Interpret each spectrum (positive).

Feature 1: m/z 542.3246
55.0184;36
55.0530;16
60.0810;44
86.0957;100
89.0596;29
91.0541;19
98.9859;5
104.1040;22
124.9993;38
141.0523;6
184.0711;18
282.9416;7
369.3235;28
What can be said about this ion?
Ion formula C28H49NO7P+; adduct and structure open. Likely class: Glycerophospholipids. Observed at 84 s.
Fragment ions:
  55.0184 = C3H3O+
  60.0810 = C3H10N+
  86.0957 = C5H12N+
  91.0541 = C7H7+
  124.9993 = C2H6O4P+

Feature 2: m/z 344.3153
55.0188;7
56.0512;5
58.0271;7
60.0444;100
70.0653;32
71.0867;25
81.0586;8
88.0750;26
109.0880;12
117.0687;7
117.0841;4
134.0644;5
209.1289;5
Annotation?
Ion formula C20H42NO3+; adduct and structure open. Observed at 89 s.
Fragment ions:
  55.0188 = C3H3O+
  60.0444 = C2H6NO+
  70.0653 = C4H8N+
  88.0750 = C4H10NO+

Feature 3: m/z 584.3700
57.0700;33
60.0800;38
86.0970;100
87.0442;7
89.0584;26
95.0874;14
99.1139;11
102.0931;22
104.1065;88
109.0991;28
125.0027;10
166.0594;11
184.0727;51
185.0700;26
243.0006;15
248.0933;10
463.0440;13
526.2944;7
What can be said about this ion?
Fragments are those of a lysophosphatidylcholine. Mass fits LPC 23:5, C31H54NO7P, as [M+H]+. The chain is known only by its carbons and double bonds. Observed at 109 s.
Fragment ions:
  57.0700 = C4H9+
  60.0800 = C3H10N+
  86.0970 = C5H12N+
  87.0442 = C4H7O2+
  104.1065 = C5H14NO+
  184.0727 = C5H15NO4P+
  526.2944 = C27H45NO7P+ loss of C4H10

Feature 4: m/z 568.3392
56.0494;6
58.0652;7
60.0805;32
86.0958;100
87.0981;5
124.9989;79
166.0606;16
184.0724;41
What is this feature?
Ion formula C30H51NO7P+; adduct and structure open. Observed at 102 s.
Fragment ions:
  56.0494 = C3H6N+
  58.0652 = C3H8N+
  60.0805 = C3H10N+
  86.0958 = C5H12N+
  124.9989 = C2H6O4P+
  184.0724 = C5H15NO4P+

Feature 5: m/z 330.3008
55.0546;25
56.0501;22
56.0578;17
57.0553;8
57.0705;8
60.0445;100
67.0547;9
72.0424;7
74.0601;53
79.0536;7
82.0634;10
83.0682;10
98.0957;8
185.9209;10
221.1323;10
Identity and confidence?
Ion formula C19H40NO3+; adduct and structure open. Observed at 76 s.
Fragment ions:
  55.0546 = C4H7+
  56.0501 = C3H6N+
  57.0705 = C4H9+
  60.0445 = C2H6NO+
  67.0547 = C5H7+
  74.0601 = C3H8NO+
  79.0536 = C6H7+
  98.0957 = C6H12N+

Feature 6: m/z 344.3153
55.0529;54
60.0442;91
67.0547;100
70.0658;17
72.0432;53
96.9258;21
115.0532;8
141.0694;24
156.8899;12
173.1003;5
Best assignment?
Ion formula C20H42NO3+; adduct and structure open. Observed at 89 s.
Chance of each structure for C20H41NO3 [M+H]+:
  N-[(2S,3S,5S)-3,5-dihydroxyoctadecan-2-yl]acetamide, CCCCCCCCCCCCCC(O)CC(O)C(C)NC(C)=O: 17%
  methyl (2R,3S)-2-amino-3-hydroxynonadecanoate, CCCCCCCCCCCCCCCCC(O)C(N)C(=O)OC: 5%
  N-(3,4-dihydroxyoctadecan-2-yl)acetamide, CCCCCCCCCCCCCCC(O)C(O)C(C)NC(C)=O: 4%
  other: 74%
Fragment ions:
  60.0442 = C2H6NO+
  67.0547 = C5H7+
  70.0658 = C4H8N+

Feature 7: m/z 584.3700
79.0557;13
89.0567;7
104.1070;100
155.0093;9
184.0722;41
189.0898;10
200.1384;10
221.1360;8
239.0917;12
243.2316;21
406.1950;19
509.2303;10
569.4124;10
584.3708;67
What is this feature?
Fragments are those of a lysophosphatidylcholine. Mass fits LPC 23:5, C31H54NO7P, as [M+H]+. The chain is known only by its carbons and double bonds. Observed at 109 s.
Fragment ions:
  104.1070 = C5H14NO+
  184.0722 = C5H15NO4P+
  243.2316 = C15H31O2+
  584.3708 = precursor

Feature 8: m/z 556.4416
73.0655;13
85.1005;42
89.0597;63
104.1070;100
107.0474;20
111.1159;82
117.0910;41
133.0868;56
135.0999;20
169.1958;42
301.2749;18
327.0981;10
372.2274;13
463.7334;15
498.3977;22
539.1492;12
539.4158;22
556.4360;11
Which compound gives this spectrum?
Ion formula C28H62NO9+; adduct and structure open. Likely class: Organooxygen compounds. Observed at 101 s.
Fragment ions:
  73.0655 = C4H9O+
  85.1005 = C6H13+
  89.0597 = C4H9O2+
  111.1159 = C8H15+
  117.0910 = C6H13O2+
  133.0868 = C6H13O3+
  169.1958 = C12H25+
  301.2749 = C18H37O3+
  539.4158 = C28H59O9+ loss of NH3
  556.4360 = precursor

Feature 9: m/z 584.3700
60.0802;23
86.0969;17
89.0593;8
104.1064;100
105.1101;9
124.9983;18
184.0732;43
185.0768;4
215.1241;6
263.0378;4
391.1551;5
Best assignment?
[M+H]+ of LPC 23:5, C31H54NO7P (rule-based lipid annotation). Observed at 104 s.
Fragment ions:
  60.0802 = C3H10N+
  86.0969 = C5H12N+
  104.1064 = C5H14NO+
  184.0732 = C5H15NO4P+

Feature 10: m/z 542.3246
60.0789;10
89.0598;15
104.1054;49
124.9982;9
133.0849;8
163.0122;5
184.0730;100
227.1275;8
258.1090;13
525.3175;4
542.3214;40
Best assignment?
LPC 20:5, C28H48NO7P, [M+H]+; lysophosphatidylcholine by its class-specific fragments. Observed at 76 s.
Fragment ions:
  184.0730 = C5H15NO4P+
  227.1275 = C12H19O4+
  258.1090 = C8H21NO6P+
  542.3214 = precursor

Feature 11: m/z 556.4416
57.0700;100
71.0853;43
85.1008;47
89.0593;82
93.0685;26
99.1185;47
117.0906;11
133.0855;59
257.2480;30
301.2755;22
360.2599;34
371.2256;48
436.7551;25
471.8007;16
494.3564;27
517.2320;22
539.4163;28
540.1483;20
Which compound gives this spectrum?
Ion formula C28H62NO9+; adduct and structure open. Observed at 78 s.
Fragment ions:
  57.0700 = C4H9+
  71.0853 = C5H11+
  85.1008 = C6H13+
  89.0593 = C4H9O2+
  117.0906 = C6H13O2+
  133.0855 = C6H13O3+
  257.2480 = C16H33O2+
  301.2755 = C21H35N+•
  371.2256 = C16H35O9+
  539.4163 = C28H59O9+ loss of NH3

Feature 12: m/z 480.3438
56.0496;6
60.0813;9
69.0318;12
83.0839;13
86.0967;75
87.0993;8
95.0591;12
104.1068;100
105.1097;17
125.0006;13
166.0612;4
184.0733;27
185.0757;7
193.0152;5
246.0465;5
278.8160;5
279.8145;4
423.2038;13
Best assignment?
Likely formula C24H50NO6P ([M+H]+, ion C24H51NO6P+). Observed at 103 s.
Fragment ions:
  56.0496 = C3H6N+
  60.0813 = C3H10N+
  86.0967 = C5H12N+
  104.1068 = C5H14NO+
  125.0006 = C2H6O4P+
  184.0733 = C5H15NO4P+

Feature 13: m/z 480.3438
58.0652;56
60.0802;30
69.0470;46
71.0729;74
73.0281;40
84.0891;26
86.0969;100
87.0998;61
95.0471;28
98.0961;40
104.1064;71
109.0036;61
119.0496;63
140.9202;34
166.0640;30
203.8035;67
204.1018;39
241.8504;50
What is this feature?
Ion formula C24H51NO6P+; adduct and structure open. Observed at 106 s.
Fragment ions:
  58.0652 = C3H8N+
  60.0802 = C3H10N+
  73.0281 = C3H5O2+
  86.0969 = C5H12N+
  98.0961 = C6H12N+
  104.1064 = C5H14NO+
  119.0496 = C8H7O+
  204.1018 = C12H14NO2+

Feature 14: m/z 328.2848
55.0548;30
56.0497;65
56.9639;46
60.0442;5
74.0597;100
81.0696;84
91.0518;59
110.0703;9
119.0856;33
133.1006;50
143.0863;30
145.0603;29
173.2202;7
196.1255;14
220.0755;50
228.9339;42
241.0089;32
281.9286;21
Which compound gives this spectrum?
Ion formula C19H38NO3+; adduct and structure open. Observed at 58 s.
Fragment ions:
  55.0548 = C4H7+
  56.0497 = C3H6N+
  60.0442 = C2H6NO+
  74.0597 = C3H8NO+
  81.0696 = C6H9+
  119.0856 = C9H11+
  133.1006 = C10H13+
  143.0863 = C11H11+

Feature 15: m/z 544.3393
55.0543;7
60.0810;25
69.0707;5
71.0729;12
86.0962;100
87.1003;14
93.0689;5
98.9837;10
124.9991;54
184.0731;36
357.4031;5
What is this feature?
Ion formula C28H51NO7P+; adduct and structure open. Likely class: Glycerophospholipids. Observed at 105 s.
Fragment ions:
  55.0543 = C4H7+
  60.0810 = C3H10N+
  69.0707 = C5H9+
  86.0962 = C5H12N+
  93.0689 = C7H9+
  98.9837 = H4O4P+
  124.9991 = C2H6O4P+
  184.0731 = C5H15NO4P+

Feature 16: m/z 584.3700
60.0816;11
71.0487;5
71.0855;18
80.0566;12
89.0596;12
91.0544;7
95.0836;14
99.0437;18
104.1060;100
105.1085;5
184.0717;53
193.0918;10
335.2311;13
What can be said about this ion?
[M+H]+ of LPC 23:5, C31H54NO7P (rule-based lipid annotation). Observed at 108 s.
Fragment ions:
  60.0816 = C3H10N+
  71.0487 = C4H7O+
  71.0855 = C5H11+
  91.0544 = C7H7+
  99.0437 = C5H7O2+
  104.1060 = C5H14NO+

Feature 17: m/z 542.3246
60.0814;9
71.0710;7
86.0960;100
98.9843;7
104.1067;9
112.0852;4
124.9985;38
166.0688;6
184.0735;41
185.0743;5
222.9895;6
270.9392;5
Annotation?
[M+H]+ of LPC 20:5, C28H48NO7P (rule-based lipid annotation). The chain is known only by its carbons and double bonds. Observed at 70 s.
Fragment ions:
  60.0814 = C3H10N+
  86.0960 = C5H12N+
  98.9843 = H4O4P+
  104.1067 = C5H14NO+
  184.0735 = C5H15NO4P+

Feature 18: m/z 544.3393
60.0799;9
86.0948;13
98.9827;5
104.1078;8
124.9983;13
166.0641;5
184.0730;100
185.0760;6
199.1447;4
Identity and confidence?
LPC 20:4, C28H50NO7P, [M+H]+; lysophosphatidylcholine by its class-specific fragments. Double-bond position and branching are not determined. Observed at 100 s.
Fragment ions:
  60.0799 = C3H10N+
  104.1078 = C5H14NO+
  166.0641 = C12H8N+
  184.0730 = C5H15NO4P+

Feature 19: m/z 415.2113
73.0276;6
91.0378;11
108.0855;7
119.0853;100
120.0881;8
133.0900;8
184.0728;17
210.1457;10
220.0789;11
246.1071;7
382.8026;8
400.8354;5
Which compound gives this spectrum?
Ion formula C24H31O6+; adduct and structure open. Observed at 87 s.
Fragment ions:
  73.0276 = C3H5O2+
  119.0853 = C9H11+
  184.0728 = C9H12O4+•

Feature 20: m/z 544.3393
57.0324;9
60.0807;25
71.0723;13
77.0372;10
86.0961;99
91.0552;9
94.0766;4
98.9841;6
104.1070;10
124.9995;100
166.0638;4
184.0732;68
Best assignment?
lysophosphatidylcholine; LPC 20:4; C28H50NO7P; [M+H]+. Double-bond position and branching are not determined. Observed at 100 s.
Fragment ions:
  60.0807 = C3H10N+
  86.0961 = C5H12N+
  98.9841 = H4O4P+
  104.1070 = C5H14NO+
  124.9995 = C2H6O4P+
  184.0732 = C5H15NO4P+

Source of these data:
Sample origin: Tunicata
MS platform: 6545 Q-TOF LC/MS
Study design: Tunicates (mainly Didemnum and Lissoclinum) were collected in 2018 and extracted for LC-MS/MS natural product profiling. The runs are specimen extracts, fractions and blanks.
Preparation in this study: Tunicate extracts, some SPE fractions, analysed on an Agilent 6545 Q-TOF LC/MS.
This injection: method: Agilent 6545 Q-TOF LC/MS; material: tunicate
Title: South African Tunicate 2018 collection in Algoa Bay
